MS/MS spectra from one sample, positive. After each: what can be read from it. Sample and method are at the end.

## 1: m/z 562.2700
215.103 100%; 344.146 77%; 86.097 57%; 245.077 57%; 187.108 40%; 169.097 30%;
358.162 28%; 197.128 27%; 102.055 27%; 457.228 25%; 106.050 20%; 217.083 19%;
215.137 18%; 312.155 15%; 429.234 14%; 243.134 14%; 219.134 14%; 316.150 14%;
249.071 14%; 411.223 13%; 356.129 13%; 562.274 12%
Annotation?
Likely formula C23H39N5O11 ([M+H]+, ion C23H40N5O11+). Retention 1.4 min.
Structure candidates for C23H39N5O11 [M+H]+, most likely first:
CCC(C)C(NC(=O)C(CCC(=O)O)NC(=O)C(CC(=O)O)NC(=O)C(N)C(C)C)C(=O)NC(CO)C(=O)O (in silico): 0.06
CC(C)CC(NC(=O)C(CCC(=O)O)NC(=O)C(CC(=O)O)NC(=O)C(N)C(C)C)C(=O)NC(CO)C(=O)O (in silico): 0.04
not listed: 0.90
Annotated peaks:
86.097 C5H12N+
102.055 C4H8NO2+
106.050 C3H8NO3+
169.097 C8H13N2O2+
187.108 C8H15N2O3+
197.128 C10H17N2O2+
215.103 C9H15N2O4+
217.083 C8H13N2O5+
219.134 C9H19N2O4+
243.134 C11H19N2O4+
245.077 C9H13N2O6+
312.155 C14H22N3O5+
316.150 C13H22N3O6+
344.146 C14H22N3O7+
356.129 C11H22N3O10+
358.162 C15H24N3O7+
457.228 C20H33N4O8+
562.274 C23H40N5O11+ precursor

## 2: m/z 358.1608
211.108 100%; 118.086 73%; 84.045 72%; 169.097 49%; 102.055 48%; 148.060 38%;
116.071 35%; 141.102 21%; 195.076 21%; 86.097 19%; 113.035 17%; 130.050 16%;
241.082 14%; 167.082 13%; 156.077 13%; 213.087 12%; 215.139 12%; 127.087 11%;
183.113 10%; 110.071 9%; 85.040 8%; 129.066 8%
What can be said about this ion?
Precursor ion composition C15H24N3O7+; no structure assigned. May be an in-source fragment of scan 1. Retention 1.4 min.
Annotated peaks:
84.045 C4H6NO+
85.040 C3H5N2O+
86.097 C5H12N+
102.055 C4H8NO2+
110.071 C5H8N3+
113.035 C4H5N2O2+
116.071 C5H10NO2+
118.086 C5H12NO2+
127.087 C6H11N2O+
129.066 C5H9N2O2+
130.050 C5H8NO3+
141.102 C7H13N2O+
148.060 C5H10NO4+
156.077 C6H10N3O2+
167.082 C8H11N2O2+
169.097 C8H13N2O2+
183.113 C9H15N2O2+
195.076 C9H11N2O3+
211.108 C10H15N2O3+
213.087 C9H13N2O4+
215.139 C10H19N2O3+
241.082 C10H13N2O5+

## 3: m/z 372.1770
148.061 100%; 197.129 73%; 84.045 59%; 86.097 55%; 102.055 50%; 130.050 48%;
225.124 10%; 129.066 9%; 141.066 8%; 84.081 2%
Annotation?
Likely formula C16H25N3O7 ([M+H]+, ion C16H26N3O7+). Likely class: Polypeptides. Retention 1.7 min.
Structure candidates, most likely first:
CC(C)CC(NC(=O)C1CCC(=O)N1)C(=O)NC(CCC(=O)O)C(=O)O as [M+H]+ (in silico): 0.15
Glu-Leu-Glu, CC(C)CC(NC(=O)C(N)CCC(=O)O)C(=O)NC(CCC(=O)O)C(=O)O as [M+H-H2O]+: 0.10
not listed: 0.75
Annotated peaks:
84.045 C4H6NO+
86.097 C5H12N+
102.055 C4H8NO2+
129.066 C5H9N2O2+
130.050 C5H8NO3+
141.066 C6H9N2O2+
148.061 C5H10NO4+
197.129 C10H17N2O2+
225.124 C11H17N2O3+

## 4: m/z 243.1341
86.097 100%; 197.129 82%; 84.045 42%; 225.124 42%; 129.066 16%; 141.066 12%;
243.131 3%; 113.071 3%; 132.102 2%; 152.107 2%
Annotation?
The ion is C11H19N2O4+. Retention 1.8 min.
Annotated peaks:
84.045 C4H6NO+
86.097 C5H12N+
129.066 C5H9N2O2+
141.066 C6H9N2O2+
197.129 C10H17N2O2+ loss of CH2O2
225.124 C11H17N2O3+ loss of H2O

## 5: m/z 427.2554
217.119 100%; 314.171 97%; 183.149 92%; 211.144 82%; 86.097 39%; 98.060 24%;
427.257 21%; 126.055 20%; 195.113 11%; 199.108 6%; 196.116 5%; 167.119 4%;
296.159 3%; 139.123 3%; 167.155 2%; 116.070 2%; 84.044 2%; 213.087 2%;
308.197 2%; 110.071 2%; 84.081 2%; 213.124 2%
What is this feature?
Likely formula C20H34N4O6 ([M+H]+, ion C20H35N4O6+). Retention 1.5 min.
Structure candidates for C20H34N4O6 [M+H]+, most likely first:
CC(C)CC(N)C(=O)N1CCCC1C(=O)N1CCCC1C(=O)NC(C(=O)O)C(C)O (in silico): 0.12
CCC(C)C(N)C(=O)N1CCCC1C(=O)N1CCCC1C(=O)NC(C(=O)O)C(C)O (in silico): 0.08
not listed: 0.80
Annotated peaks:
86.097 C5H12N+
98.060 C5H8NO+
126.055 C6H8NO2+
167.119 C9H15N2O+
183.149 C10H19N2O+
195.113 C10H15N2O2+
199.108 C9H15N2O3+
211.144 C11H19N2O2+
217.119 C9H17N2O4+
314.171 C14H24N3O5+
427.257 C20H35N4O6+ precursor

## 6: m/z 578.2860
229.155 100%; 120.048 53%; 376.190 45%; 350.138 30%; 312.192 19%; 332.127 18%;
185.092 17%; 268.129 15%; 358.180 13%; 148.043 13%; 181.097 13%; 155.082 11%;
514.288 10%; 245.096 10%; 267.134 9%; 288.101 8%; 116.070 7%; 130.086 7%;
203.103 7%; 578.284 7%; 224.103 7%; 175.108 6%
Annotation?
Likely formula C24H43N5O9S ([M+H]+, ion C24H44N5O9S+). Retention 1.7 min.
Annotated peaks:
116.070 C5H10NO2+
120.048 C4H10NOS+
130.086 C6H12NO2+
148.043 C5H10NO2S+
155.082 C7H11N2O2+
175.108 C7H15N2O3+
181.097 C9H13N2O2+
185.092 C8H13N2O3+
203.103 C8H15N2O4+
224.103 C10H14N3O3+
229.155 C11H21N2O3+
267.134 C13H19N2O4+
268.129 C12H18N3O4+
312.192 C15H26N3O4+
332.127 C13H22N3O5S+
350.138 C13H24N3O6S+
358.180 C16H28N3O4S+
376.190 C16H30N3O5S+
514.288 C23H40N5O8+ loss of CH4OS
578.284 C24H44N5O9S+ precursor

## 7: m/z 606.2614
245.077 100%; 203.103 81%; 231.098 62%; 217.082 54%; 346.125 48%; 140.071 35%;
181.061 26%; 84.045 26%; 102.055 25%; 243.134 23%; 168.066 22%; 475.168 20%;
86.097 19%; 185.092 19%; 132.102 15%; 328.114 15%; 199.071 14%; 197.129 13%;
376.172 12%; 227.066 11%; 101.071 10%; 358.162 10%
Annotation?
Likely formula C24H39N5O13 ([M+H]+, ion C24H40N5O13+). Likely class: Carboxylic acids and derivatives. Retention 1.7 min.
Annotated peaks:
84.045 C4H6NO+
86.097 C5H12N+
101.071 C4H9N2O+
102.055 C4H8NO2+
132.102 C6H14NO2+
140.071 C7H10NO2+
168.066 C8H10NO3+
181.061 C8H9N2O3+
185.092 C8H13N2O3+
197.129 C10H17N2O2+
199.071 C8H11N2O4+
203.103 C8H15N2O4+
217.082 C8H13N2O5+
227.066 C9H11N2O5+
231.098 C9H15N2O5+
243.134 C11H19N2O4+
245.077 C9H13N2O6+
328.114 C13H18N3O7+
346.125 C13H20N3O8+
358.162 C15H24N3O7+
376.172 C15H26N3O8+
475.168 C18H27N4O11+

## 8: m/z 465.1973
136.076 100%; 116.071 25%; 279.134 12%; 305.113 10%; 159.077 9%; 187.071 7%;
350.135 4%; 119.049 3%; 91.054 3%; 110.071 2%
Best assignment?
Likely formula C21H28N4O8 ([M+H]+, ion C21H29N4O8+). Retention 1.6 min.
Annotated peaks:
116.071 C5H10NO2+
136.076 C8H10NO+
159.077 C6H11N2O3+
187.071 C7H11N2O4+
279.134 C14H19N2O4+
305.113 C15H17N2O5+
350.135 C16H20N3O6+

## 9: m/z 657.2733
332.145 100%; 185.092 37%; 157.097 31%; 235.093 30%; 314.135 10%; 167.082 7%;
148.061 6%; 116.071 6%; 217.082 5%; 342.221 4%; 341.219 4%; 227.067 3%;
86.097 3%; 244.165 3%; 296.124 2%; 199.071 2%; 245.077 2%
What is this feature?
The ion is C27H41N6O13+. Likely class: Peptidomimetics. Retention 1.7 min.
Annotated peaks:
116.071 C5H10NO2+
148.061 C5H10NO4+
157.097 C7H13N2O2+
167.082 C8H11N2O2+
185.092 C8H13N2O3+
217.082 C8H13N2O5+
235.093 C8H15N2O6+
314.135 C13H20N3O6+
332.145 C13H22N3O7+

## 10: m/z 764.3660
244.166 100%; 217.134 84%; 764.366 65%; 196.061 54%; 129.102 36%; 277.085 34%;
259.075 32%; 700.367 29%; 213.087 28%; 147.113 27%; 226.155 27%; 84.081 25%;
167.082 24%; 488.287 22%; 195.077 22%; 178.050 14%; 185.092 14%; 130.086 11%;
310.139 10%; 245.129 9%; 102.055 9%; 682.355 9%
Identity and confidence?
Likely formula C35H53N7O10S ([M+H]+, ion C35H54N7O10S+). Retention 1.7 min.
Structure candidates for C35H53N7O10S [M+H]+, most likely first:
CS(=O)CCC(NC(=O)C(N)CCC(=O)O)C(=O)N1CCCC1C(=O)NC(Cc1ccccc1)C(=O)N1CCCC1C(=O)NC(CCCCN)C(=O)O (in silico): 0.23
not listed: 0.77
Annotated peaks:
84.081 C5H10N+
102.055 C4H8NO2+
129.102 C6H13N2O+
130.086 C6H12NO2+
147.113 C6H15N2O2+
167.082 C8H11N2O2+
185.092 C8H13N2O3+
195.077 C9H11N2O3+
213.087 C9H13N2O4+
217.134 C13H17N2O+
226.155 C11H20N3O2+
244.166 C11H22N3O3+
245.129 C14H17N2O2+
682.355 C34H48N7O8+ loss of CH6O2S
700.367 C34H50N7O9+ loss of CH4OS
764.366 C35H54N7O10S+ precursor

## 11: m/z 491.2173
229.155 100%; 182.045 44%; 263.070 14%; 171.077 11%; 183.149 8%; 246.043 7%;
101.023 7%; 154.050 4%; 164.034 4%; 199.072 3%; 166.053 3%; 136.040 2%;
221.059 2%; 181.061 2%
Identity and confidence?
The ion is C20H35N4O8S+. Retention 1.5 min.
Annotated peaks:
101.023 C4H5O3+
154.050 C7H8NO3+
171.077 C7H11N2O3+
182.045 C8H8NO4+
183.149 C10H19N2O+
229.155 C11H21N2O3+
246.043 C9H12NO5S+

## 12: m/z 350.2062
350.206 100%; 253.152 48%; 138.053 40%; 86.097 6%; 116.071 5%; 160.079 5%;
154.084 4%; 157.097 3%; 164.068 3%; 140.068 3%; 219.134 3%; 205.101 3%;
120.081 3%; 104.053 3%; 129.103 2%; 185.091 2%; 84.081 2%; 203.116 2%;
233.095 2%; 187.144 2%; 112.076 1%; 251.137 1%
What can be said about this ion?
Likely formula C16H29N3O4 ([M+Na]+, ion C16H29N3NaO4+). Retention 1.7 min.
Structure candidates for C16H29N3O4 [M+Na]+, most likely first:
Val-Leu-Pro, CC(C)CC(NC(=O)C(N)C(C)C)C(=O)N1CCCC1C(=O)O: 0.22
Val-Ile-Pro, CCC(C)C(NC(=O)C(N)C(C)C)C(=O)N1CCCC1C(=O)O: 0.14
not listed: 0.64
Annotated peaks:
84.081 C5H10N+
86.097 C5H12N+
116.071 C5H10NO2+
120.081 C8H10N+
129.103 C6H13N2O+
138.053 C5H9NNaO2+
140.068 C5H11NNaO2+
154.084 C6H13NNaO2+
157.097 C7H13N2O2+
164.068 C7H11NNaO2+
185.091 C8H13N2O3+
203.116 C10H16N2NaO+
219.134 C9H19N2O4+
253.152 C11H22N2NaO3+ loss of C5H7NO
350.206 C16H29N3NaO4+ precursor

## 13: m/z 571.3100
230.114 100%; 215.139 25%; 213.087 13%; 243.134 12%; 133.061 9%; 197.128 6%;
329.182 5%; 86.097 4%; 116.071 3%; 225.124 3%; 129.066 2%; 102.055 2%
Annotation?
Likely formula C25H42N6O9 ([M+H]+, ion C25H43N6O9+). Retention 1.8 min.
Structure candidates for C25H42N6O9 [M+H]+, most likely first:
CCC(C)C(NC(=O)C(N)CCC(=O)O)C(=O)NC(C(=O)N1CCCC1C(=O)NC(CC(N)=O)C(=O)O)C(C)C: 0.49
not listed: 0.51
Annotated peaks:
86.097 C5H12N+
133.061 C4H9N2O3+
197.128 C10H17N2O2+
213.087 C9H13N2O4+
215.139 C10H19N2O3+
230.114 C9H16N3O4+
243.134 C11H19N2O4+

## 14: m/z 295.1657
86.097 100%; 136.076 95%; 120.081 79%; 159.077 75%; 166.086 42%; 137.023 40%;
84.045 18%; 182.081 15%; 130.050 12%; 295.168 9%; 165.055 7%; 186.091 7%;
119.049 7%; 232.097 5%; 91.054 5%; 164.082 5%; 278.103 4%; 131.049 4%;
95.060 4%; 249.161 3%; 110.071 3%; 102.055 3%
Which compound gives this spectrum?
The ion is C15H23N2O4+. Retention 1.5 min.
Annotated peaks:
84.045 C4H6NO+
86.097 C5H12N+
91.054 C7H7+
119.049 C8H7O+
120.081 C8H10N+
130.050 C5H8NO3+
131.049 C9H7O+
136.076 C8H10NO+
137.023 C7H5O3+
159.077 C6H11N2O3+
165.055 C9H9O3+
166.086 C9H12NO2+
182.081 C9H12NO3+
186.091 C12H12NO+
232.097 C13H14NO3+ loss of C2H9NO
295.168 C15H23N2O4+ precursor

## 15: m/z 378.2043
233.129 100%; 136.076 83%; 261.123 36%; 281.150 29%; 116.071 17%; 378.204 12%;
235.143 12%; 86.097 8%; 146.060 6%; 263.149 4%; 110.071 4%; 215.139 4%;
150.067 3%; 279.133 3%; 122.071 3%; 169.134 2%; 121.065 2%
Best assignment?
Likely formula C19H27N3O5 ([M+H]+, ion C19H28N3O5+). Retention 1.8 min.
Structure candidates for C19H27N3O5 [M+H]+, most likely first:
Pro-Tyr-Val, CC(C)C(NC(=O)C(Cc1ccc(O)cc1)NC(=O)C1CCCN1)C(=O)O: 0.48
not listed: 0.52
Annotated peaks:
86.097 C5H12N+
116.071 C5H10NO2+
136.076 C8H10NO+
146.060 C9H8NO+
233.129 C13H17N2O2+
261.123 C14H17N2O3+
281.150 C14H21N2O4+ loss of C5H7NO
378.204 C19H28N3O5+ precursor

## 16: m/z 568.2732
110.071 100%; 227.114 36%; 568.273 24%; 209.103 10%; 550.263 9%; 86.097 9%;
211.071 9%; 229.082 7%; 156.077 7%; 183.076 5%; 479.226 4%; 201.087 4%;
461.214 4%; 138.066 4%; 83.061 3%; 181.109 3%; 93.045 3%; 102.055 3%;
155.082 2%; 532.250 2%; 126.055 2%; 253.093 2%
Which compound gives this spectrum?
Likely formula C24H37N7O9 ([M+H]+, ion C24H38N7O9+). Retention 1.6 min.
Annotated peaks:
86.097 C5H12N+
110.071 C5H8N3+
156.077 C6H10N3O2+
183.076 C8H11N2O3+
201.087 C8H13N2O4+
209.103 C9H13N4O2+
211.071 C9H11N2O4+
227.114 C9H15N4O3+
229.082 C9H13N2O5+
461.214 C21H29N6O6+
479.226 C21H31N6O7+ loss of C3H7NO2
550.263 C24H36N7O8+ loss of H2O
568.273 C24H38N7O9+ precursor

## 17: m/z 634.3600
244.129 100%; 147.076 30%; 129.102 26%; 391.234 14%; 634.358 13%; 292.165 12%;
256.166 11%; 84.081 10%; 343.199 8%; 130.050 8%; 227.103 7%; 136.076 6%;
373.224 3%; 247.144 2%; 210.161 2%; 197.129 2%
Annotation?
Likely formula C30H47N7O8 ([M+H]+, ion C30H48N7O8+). Retention 1.5 min.
Structure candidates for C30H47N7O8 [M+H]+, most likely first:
CC(C)C(NC(=O)C(CCCCN)NC(=O)C(N)Cc1ccc(O)cc1)C(=O)N1CCCC1C(=O)NC(CCC(N)=O)C(=O)O (in silico): 0.21
CC(C)C(NC(=O)C(Cc1ccc(O)cc1)NC(=O)C(N)CCCCN)C(=O)N1CCCC1C(=O)NC(CCC(N)=O)C(=O)O (in silico): 0.04
not listed: 0.75
Annotated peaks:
84.081 C5H10N+
129.102 C6H13N2O+
130.050 C5H8NO3+
136.076 C8H10NO+
147.076 C5H11N2O3+
227.103 C10H15N2O4+
244.129 C10H18N3O4+
256.166 C12H22N3O3+
292.165 C15H22N3O3+
343.199 C15H27N4O5+
634.358 C30H48N7O8+ precursor

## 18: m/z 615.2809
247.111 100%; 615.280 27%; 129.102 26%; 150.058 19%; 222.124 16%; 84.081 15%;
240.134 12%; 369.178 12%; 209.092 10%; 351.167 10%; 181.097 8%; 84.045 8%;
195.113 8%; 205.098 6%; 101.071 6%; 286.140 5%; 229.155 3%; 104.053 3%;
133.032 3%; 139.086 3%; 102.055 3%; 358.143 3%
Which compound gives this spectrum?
Likely formula C26H42N6O9S ([M+H]+, ion C26H43N6O9S+). Likely class: Polypeptides. Retention 1.6 min.
Structure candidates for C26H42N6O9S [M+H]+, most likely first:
CSCCC(NC(=O)C1CCCN1C(=O)C(CCC(=O)O)NC(=O)C(CCCCN)NC(=O)C1CCC(=O)N1)C(=O)O (in silico): 0.23
not listed: 0.77
Annotated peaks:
84.045 C4H6NO+
84.081 C5H10N+
101.071 C4H9N2O+
129.102 C6H13N2O+
150.058 C5H12NO2S+
181.097 C9H13N2O2+
195.113 C10H15N2O2+
205.098 C11H13N2O2+
209.092 C10H13N2O3+
222.124 C11H16N3O2+
240.134 C11H18N3O3+
286.140 C12H20N3O5+
369.178 C16H25N4O6+
615.280 C26H43N6O9S+ precursor

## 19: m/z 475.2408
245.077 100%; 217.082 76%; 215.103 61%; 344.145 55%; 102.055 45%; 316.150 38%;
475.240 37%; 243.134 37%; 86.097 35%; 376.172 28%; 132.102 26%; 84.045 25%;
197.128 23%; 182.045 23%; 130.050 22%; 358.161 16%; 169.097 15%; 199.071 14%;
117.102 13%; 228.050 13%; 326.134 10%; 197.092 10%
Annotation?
Likely formula C20H34N4O9 ([M+H]+, ion C20H35N4O9+). Retention 1.7 min.
Structure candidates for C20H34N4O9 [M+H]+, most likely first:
CCC(C)C(NC(=O)C(CCC(=O)O)NC(=O)C(CC(=O)O)NC(=O)C(N)C(C)C)C(=O)O (in silico): 0.07
CC(C)CC(NC(=O)C(CCC(=O)O)NC(=O)C(CC(=O)O)NC(=O)C(N)C(C)C)C(=O)O (in silico): 0.04
not listed: 0.89
Annotated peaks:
84.045 C4H6NO+
86.097 C5H12N+
102.055 C4H8NO2+
117.102 C5H13N2O+
130.050 C5H8NO3+
132.102 C6H14NO2+
169.097 C8H13N2O2+
182.045 C8H8NO4+
197.092 C9H13N2O3+
197.128 C10H17N2O2+
199.071 C8H11N2O4+
215.103 C9H15N2O4+
217.082 C8H13N2O5+
228.050 C9H10NO6+
243.134 C11H19N2O4+
245.077 C9H13N2O6+
316.150 C13H22N3O6+
326.134 C14H20N3O6+
344.145 C14H22N3O7+
358.161 C15H24N3O7+
376.172 C15H26N3O8+ loss of C5H9NO
475.240 C20H35N4O9+ precursor

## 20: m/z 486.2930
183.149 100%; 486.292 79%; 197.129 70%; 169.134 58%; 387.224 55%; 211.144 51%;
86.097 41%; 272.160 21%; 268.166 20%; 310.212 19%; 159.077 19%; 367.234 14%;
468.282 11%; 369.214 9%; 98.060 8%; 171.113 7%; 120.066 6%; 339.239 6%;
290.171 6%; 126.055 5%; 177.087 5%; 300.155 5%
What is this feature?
Likely formula C22H39N5O7 ([M+H]+, ion C22H40N5O7+). Likely class: Polypeptides. Retention 1.7 min.
Annotated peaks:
86.097 C5H12N+
98.060 C5H8NO+
120.066 C4H10NO3+
126.055 C6H8NO2+
159.077 C6H11N2O3+
169.134 C9H17N2O+
171.113 C8H15N2O2+
177.087 C6H13N2O4+
183.149 C10H19N2O+
197.129 C10H17N2O2+
211.144 C11H19N2O2+
268.166 C13H22N3O3+
272.160 C12H22N3O4+
290.171 C12H24N3O5+
300.155 C13H22N3O5+
310.212 C16H28N3O3+
367.234 C18H31N4O4+
369.214 C17H29N4O5+
387.224 C17H31N4O6+ loss of C5H9NO
468.282 C22H38N5O6+ loss of H2O
486.292 C22H40N5O7+ precursor

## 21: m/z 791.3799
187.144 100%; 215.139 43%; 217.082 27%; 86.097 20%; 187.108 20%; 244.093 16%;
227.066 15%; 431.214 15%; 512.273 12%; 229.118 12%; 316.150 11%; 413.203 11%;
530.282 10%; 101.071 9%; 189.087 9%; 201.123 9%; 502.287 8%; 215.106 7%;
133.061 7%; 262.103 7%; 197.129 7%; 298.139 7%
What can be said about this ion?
Likely formula C32H54N8O15 ([M+H]+, ion C32H55N8O15+). Likely class: Carboxylic acids and derivatives. Retention 1.7 min.
Annotated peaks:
86.097 C5H12N+
101.071 C4H9N2O+
133.061 C4H9N2O3+
187.108 C8H15N2O3+
187.144 C9H19N2O2+
189.087 C7H13N2O4+
197.129 C10H17N2O2+
201.123 C9H17N2O3+
215.139 C10H19N2O3+
217.082 C8H13N2O5+
227.066 C9H11N2O5+
229.118 C10H17N2O4+
244.093 C9H14N3O5+
262.103 C9H16N3O6+
298.139 C13H20N3O5+
316.150 C13H22N3O6+

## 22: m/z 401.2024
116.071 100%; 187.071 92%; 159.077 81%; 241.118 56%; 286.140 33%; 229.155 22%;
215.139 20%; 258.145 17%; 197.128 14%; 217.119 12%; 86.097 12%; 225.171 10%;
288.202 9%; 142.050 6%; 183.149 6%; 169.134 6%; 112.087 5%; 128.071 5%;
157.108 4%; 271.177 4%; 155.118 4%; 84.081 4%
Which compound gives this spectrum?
Likely formula C17H28N4O7 ([M+H]+, ion C17H29N4O7+). Likely class: Carboxylic acids and derivatives. Retention 1.5 min.
Annotated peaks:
86.097 C5H12N+
112.087 C5H10N3+
116.071 C5H10NO2+
128.071 C6H10NO2+
142.050 C6H8NO3+
157.108 C6H13N4O+
159.077 C6H11N2O3+
169.134 C9H17N2O+
183.149 C10H19N2O+
187.071 C7H11N2O4+
197.128 C10H17N2O2+
215.139 C10H19N2O3+
217.119 C9H17N2O4+
225.171 C11H21N4O+
229.155 C11H21N2O3+
241.118 C11H17N2O4+
258.145 C11H20N3O4+
271.177 C12H23N4O3+
286.140 C12H20N3O5+

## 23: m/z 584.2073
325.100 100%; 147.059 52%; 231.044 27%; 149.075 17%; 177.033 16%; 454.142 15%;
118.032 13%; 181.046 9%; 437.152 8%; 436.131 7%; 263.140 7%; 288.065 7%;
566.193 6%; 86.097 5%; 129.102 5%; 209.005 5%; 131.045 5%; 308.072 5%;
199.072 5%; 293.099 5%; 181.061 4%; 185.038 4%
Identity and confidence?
Likely formula C21H37N5O10S2 ([M+H]+, ion C21H38N5O10S2+). Retention 1.5 min.
Structure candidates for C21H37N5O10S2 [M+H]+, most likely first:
CC(C)(CO)C(O)C(=O)NCCC(=O)NCCSSCC(NC(=O)CCC(N)C(=O)O)C(=O)NCC(=O)O (in silico): 0.20
not listed: 0.80
Annotated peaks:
86.097 C5H12N+
118.032 C4H8NOS+
129.102 C6H13N2O+
131.045 C4H7N2O3+
147.059 C5H11N2OS+
149.075 C5H13N2OS+
181.061 C8H9N2O3+
199.072 C8H11N2O4+
263.140 C14H19N2O3+
454.142 C15H28N5O7S2+

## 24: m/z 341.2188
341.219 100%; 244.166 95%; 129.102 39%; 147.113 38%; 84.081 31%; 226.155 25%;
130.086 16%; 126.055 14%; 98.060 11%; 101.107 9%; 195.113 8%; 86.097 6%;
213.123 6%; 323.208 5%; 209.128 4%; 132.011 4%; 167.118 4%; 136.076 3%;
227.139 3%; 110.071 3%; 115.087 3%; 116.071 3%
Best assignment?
The ion is C16H29N4O4+. Retention 1.6 min.
Annotated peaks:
84.081 C5H10N+
86.097 C5H12N+
98.060 C5H8NO+
101.107 C5H13N2+
126.055 C6H8NO2+
129.102 C6H13N2O+
130.086 C6H12NO2+
147.113 C6H15N2O2+
167.118 C9H15N2O+
195.113 C10H15N2O2+
209.128 C11H17N2O2+
213.123 C10H17N2O3+
226.155 C11H20N3O2+
244.166 C11H22N3O3+ loss of C5H7NO
323.208 C16H27N4O3+ loss of H2O
341.219 C16H29N4O4+ precursor

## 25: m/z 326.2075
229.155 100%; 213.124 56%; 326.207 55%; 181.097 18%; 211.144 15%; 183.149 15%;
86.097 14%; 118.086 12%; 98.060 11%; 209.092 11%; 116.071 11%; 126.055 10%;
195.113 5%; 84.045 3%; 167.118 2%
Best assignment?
Likely formula C16H27N3O4 ([M+H]+, ion C16H28N3O4+). Retention 1.5 min.
Structure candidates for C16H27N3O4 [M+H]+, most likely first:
Pro-Pro-Ile, CCC(C)C(NC(=O)C1CCCN1C(=O)C1CCCN1)C(=O)O: 0.20
Pro-Pro-Leu, CC(C)CC(NC(=O)C1CCCN1C(=O)C1CCCN1)C(=O)O: 0.08
not listed: 0.72
Annotated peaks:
86.097 C5H12N+
98.060 C5H8NO+
116.071 C5H10NO2+
118.086 C5H12NO2+
126.055 C6H8NO2+
181.097 C9H13N2O2+
183.149 C10H19N2O+
195.113 C10H15N2O2+
209.092 C10H13N2O3+
211.144 C11H19N2O2+
213.124 C10H17N2O3+
229.155 C11H21N2O3+ loss of C5H7NO
326.207 C16H28N3O4+ precursor

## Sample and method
Sample origin: Bacillus cereus
Instrument: Q Exactive
Preparation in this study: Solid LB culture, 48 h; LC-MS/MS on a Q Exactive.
Time: 48 h
Medium: LB agar
Strain: AH187
Title: Baccereus
MassIVE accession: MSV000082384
